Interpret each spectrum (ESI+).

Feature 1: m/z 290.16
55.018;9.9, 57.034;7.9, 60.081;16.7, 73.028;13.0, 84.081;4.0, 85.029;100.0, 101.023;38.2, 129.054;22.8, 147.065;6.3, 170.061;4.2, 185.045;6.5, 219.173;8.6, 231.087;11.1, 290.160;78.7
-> Level 3: CAR 6:1;O2 | C13H23NO6 | [M+H]+. Retention 430 s.
Assigned peaks: 55.018: C3H3O+ | 57.034: C3H5O+ | 60.081: C3H10N+ | 73.028: C3H5O2+ | 84.081: C5H10N+ | 85.029: C4H5O2+ | 101.023: C4H5O3+ | 129.054: C6H9O3+ | 147.065: C6H11O4+ | 231.087: C10H15O6+ (C3H9N lost) | 290.160: precursor

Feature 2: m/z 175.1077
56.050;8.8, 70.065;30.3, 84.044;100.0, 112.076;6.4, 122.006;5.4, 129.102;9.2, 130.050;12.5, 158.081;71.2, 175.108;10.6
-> [M+H]+, C7H14N2O3, CCNC(=O)CCC(N)C(=O)O, Theanine [level 2] Alternative with the same formula: N-Alpha-Acetyl-Ornithine (CC(=O)NC(CCCN)C(=O)O). (Organic acids and derivatives > Carboxylic acids and derivatives). Retention 441 s.
Assigned peaks: 70.065: C4H8N+ | 84.044: C4H6NO+ (C3H9NO2 lost) | 129.102: C6H13N2O+ (CH2O2 lost) | 130.050: C5H8NO3+ (C2H7N lost) | 158.081: C7H12NO3+ (NH3 lost) | 175.108: precursor

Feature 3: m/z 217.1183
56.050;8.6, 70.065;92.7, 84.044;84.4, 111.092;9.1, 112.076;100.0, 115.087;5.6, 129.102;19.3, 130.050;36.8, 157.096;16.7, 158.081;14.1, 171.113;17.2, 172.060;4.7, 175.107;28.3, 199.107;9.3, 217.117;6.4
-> C9H16N2O4, [M+H]+: 2,5-Bis(acetylamino)pentanoic acid or an isomer (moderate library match). C(CCC(NC(C)=O)C(=O)O)NC(C)=O. Belongs to Organic acids and derivatives / Carboxylic acids and derivatives. Retention 454 s.
Assigned peaks: 56.050: C3H6N+ | 70.065: C4H8N+ | 112.076: C6H10NO+ | 115.087: C5H11N2O+ | 129.102: C6H13N2O+ (C3H4O3 lost) | 130.050: C5H8NO3+ (C4H9NO lost) | 157.096: C7H13N2O2+ (C2H4O2 lost) | 158.081: C7H12NO3+ (C2H5NO lost) | 171.113: C8H15N2O2+ (CH2O2 lost) | 175.107: C7H15N2O3+ (C2H2O lost) | 199.107: C9H15N2O3+ (H2O lost) | 217.117: precursor

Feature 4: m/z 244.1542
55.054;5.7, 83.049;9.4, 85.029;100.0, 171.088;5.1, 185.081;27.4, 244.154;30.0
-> Lipid CAR 5:1 (C12H22NO4, [M]+), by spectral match. The chain is known only by its carbons and double bonds. Compound class: acylcarnitine. Retention 454 s.
Assigned peaks: 55.054: C4H7+ | 83.049: C5H7O+ | 85.029: C4H5O2+ | 185.081: C9H13O4+ (C3H9N lost) | 244.154: precursor

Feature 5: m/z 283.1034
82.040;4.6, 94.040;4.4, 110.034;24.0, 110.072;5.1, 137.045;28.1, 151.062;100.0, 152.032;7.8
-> Level 3: C11H14N4O5 | [M+H]+ | 1-Methylinosine or isomer | Cn1cnc2c(ncn2C2OC(CO)C(O)C2O)c1=O. Class: Purine nucleosides. Retention 455 s.
Assigned peaks: 82.040: C3H4N3+ | 94.040: C4H4N3+ | 110.034: C4H4N3O+ | 151.062: C6H7N4O+

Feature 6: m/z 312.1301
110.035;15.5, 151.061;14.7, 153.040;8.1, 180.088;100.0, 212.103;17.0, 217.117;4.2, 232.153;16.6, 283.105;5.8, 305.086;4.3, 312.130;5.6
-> Level 3: C12H17N5O5 | [M+H]+ | N2,N2-Dimethylguanosine or isomer | CN(C)c1nc(=O)c2ncn(C3OC(CO)C(O)C3O)c2[nH]1. Class: Purine nucleosides. Retention 476 s.
Assigned peaks: 110.035: C4H4N3O+ | 153.040: C5H5N4O2+ | 180.088: C7H10N5O+ | 312.130: precursor

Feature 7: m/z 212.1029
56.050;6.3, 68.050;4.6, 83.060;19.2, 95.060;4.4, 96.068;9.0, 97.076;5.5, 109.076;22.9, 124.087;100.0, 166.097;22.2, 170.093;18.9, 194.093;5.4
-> [M+H]+ of C9H13N3O3. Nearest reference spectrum N-Acetyl-3-methylhistidine, c1(CC(NC(C)=O)C(=O)O)cncn1C; the fit is partial, so an isomer is as likely. (Organic acids and derivatives / Carboxylic acids and derivatives) Possibly an in-source product of scan 6. Retention 477 s.
Assigned peaks: 83.060: C4H7N2+ | 95.060: C5H7N2+ | 97.076: C5H9N2+ | 109.076: C6H9N2+ | 124.087: C6H10N3+ (C3H4O3 lost) | 166.097: C8H12N3O+ (CH2O2 lost) | 170.093: C7H12N3O2+ (C2H2O lost) | 194.093: C9H12N3O2+ (H2O lost)

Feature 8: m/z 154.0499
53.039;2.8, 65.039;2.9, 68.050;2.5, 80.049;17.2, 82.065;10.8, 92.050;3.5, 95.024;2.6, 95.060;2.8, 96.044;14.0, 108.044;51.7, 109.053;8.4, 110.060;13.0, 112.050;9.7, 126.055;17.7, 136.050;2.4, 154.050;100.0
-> [M+H]+ of C7H7NO3. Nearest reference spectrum 1-Methyl-6-oxo-1,6-dihydropyridine-3-carboxylic acid, Cn1cc(C(=O)O)ccc1=O; the fit is partial, so an isomer is as likely. Belongs to Organoheterocyclic compounds / Pyridines and derivatives. Retention 480 s.
Assigned peaks: 53.039: C4H5+ | 65.039: C5H5+ (C2H3NO3 lost) | 80.049: C5H6N+ (C2H2O3 lost) | 82.065: C5H8N+ (C2O3 lost) | 96.044: C5H6NO+ (C2H2O2 lost) | 108.044: C6H6NO+ (CH2O2 lost) | 110.060: C6H8NO+ (CO2 lost) | 126.055: C6H8NO2+ (CO lost) | 154.050: precursor

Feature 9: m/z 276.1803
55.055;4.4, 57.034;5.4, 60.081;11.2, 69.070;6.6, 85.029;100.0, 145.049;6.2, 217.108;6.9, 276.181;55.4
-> acylcarnitine; CAR 6:0;O; C13H25NO5; [M+H]+. Retention 480 s.
Assigned peaks: 55.055: C4H7+ | 57.034: C3H5O+ | 60.081: C3H10N+ | 69.070: C5H9+ | 85.029: C4H5O2+ | 145.049: C6H9O4+ | 217.108: C10H17O5+ (C3H9N lost) | 276.181: precursor

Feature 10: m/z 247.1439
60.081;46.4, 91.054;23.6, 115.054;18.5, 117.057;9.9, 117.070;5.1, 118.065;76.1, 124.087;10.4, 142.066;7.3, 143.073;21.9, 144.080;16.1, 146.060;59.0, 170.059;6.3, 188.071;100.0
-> C14H19N2O2, seen as [M]+. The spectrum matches Hypaphorine, C[N+](C)(C)C(Cc1c[nH]c2ccccc12)C(=O)O (MSI level 2). (Organic acids and derivatives > Carboxylic acids and derivatives). Retention 482 s.
Assigned peaks: 60.081: C3H10N+ protonated trimethylamine | 91.054: C7H7+ | 115.054: C9H7+ | 117.070: C9H9+ | 118.065: C8H8N+ from *c1c[nH]c2ccccc12 | 142.066: C10H8N+ | 143.073: C10H9N+• | 144.080: C10H10N+ | 146.060: C9H8NO+ | 170.059: C11H8NO+ (C3H11NO lost) | 188.071: C11H10NO2+ from *C(Cc1c[nH]c2ccccc12)C(=O)O

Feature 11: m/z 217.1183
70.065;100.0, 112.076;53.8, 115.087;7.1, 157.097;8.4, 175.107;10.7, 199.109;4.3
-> C9H16N2O4, seen as [M+H]+. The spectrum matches 2,5-Bis(acetylamino)pentanoic acid, CC(=O)NCCCC(NC(C)=O)C(=O)O (MSI level 2). Class: Carboxylic acids and derivatives. Retention 501 s.
Assigned peaks: 70.065: C4H8N+ | 112.076: C6H10NO+ | 115.087: C5H11N2O+ | 157.097: C7H13N2O2+ (C2H4O2 lost) | 175.107: C7H15N2O3+ (C2H2O lost)

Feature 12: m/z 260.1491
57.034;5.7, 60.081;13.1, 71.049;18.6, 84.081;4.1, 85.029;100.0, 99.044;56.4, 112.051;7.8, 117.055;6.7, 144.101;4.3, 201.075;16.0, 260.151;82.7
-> Lipid: CAR 5:1;O (C12H21NO5, [M+H]+). Retention 504 s.
Assigned peaks: 57.034: C3H5O+ | 60.081: C3H10N+ | 71.049: C4H7O+ | 84.081: C5H10N+ | 85.029: C4H5O2+ | 99.044: C5H7O2+ | 117.055: C5H9O3+ | 144.101: C7H14NO2+ | 201.075: C9H13O5+ (C3H9N lost) | 260.151: precursor

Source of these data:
Species: Homo sapiens
MS platform: Q Exactive
Study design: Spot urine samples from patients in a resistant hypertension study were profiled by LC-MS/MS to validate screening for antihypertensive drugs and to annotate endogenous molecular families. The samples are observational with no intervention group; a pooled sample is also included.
Smoking: NonSmoker
Method: pHILIC, Q Exactive, positive mode MS/MS
Extract: chloroform/methanol/water (1:3:1)
Material: urine
Clinical group: resistant hypertension patients
Dataset: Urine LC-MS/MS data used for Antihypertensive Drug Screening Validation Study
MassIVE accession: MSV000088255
